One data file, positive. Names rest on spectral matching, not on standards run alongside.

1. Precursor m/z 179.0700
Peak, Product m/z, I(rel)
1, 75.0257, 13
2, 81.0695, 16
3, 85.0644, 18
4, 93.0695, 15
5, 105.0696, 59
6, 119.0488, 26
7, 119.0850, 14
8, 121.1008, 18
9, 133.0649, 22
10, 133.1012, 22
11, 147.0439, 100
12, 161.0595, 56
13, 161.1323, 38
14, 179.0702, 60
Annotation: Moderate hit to Coniferyl aldehyde, COc1cc(C=CC=O)ccc1O; C10H10O3 as [M+H]+. The formula is firmer than the structure. RT = 10.3 min.
Peaks:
m/z 93.0695 C7H9+
m/z 105.0696 C8H9+
m/z 119.0488 C8H7O+
m/z 133.0649 C9H9O+
m/z 147.0439 C9H7O2+
m/z 161.0595 C10H9O2+
m/z 179.0702 precursor

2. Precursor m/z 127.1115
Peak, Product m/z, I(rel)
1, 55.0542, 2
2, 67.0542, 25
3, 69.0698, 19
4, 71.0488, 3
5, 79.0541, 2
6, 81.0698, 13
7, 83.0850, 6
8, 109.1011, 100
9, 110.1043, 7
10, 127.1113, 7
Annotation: The ion is C8H15O+. Estimated probability 1.00. RT = 10.3 min.
Peaks:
m/z 67.0542 C5H7+
m/z 69.0698 C5H9+
m/z 81.0698 C6H9+
m/z 83.0850 C6H11+
m/z 109.1011 C8H13+
m/z 127.1113 precursor

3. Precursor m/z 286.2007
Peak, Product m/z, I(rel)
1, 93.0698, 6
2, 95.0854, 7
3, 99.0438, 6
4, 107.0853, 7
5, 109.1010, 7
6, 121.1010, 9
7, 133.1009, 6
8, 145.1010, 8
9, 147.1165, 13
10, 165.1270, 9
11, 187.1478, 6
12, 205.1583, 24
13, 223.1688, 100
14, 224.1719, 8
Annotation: C15H28NO4+; most likely C15H24O4 as [M+NH4]+. No structure assigned. Estimated probability 0.99. RT = 10.3 min.
Candidates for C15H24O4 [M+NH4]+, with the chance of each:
CC(=O)CCC1C(=O)C(C(C)COC=O)CCC1C 0.07
CC(=O)CCC1C(=O)C(C(C)C)CCC1(C)OC=O 0.04
other 0.89
Peaks:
m/z 93.0698 C7H9+
m/z 95.0854 C7H11+
m/z 99.0438 C5H7O2+
m/z 107.0853 C8H11+
m/z 109.1010 C8H13+
m/z 121.1010 C9H13+
m/z 133.1009 C10H13+
m/z 145.1010 C11H13+
m/z 147.1165 C11H15+
m/z 165.1270 C11H17O+
m/z 187.1478 C14H19+
m/z 205.1583 C14H21O+
m/z 223.1688 C14H23O2+

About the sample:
Listed for the study as a whole: Aspergillaceae sp., Meruliaceae sp.
Mass spectrometer: Q Exactive Plus
Study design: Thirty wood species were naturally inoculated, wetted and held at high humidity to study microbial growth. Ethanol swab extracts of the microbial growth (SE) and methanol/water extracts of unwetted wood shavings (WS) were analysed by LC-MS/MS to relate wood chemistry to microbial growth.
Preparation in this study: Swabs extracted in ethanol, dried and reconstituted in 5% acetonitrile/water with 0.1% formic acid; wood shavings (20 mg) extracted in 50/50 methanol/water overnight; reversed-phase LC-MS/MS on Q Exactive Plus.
Material: unwetted wood shavings
Extract: 50/50 methanol/water
Project: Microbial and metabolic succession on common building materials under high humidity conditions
Tags: metabolomics, built environment, wood
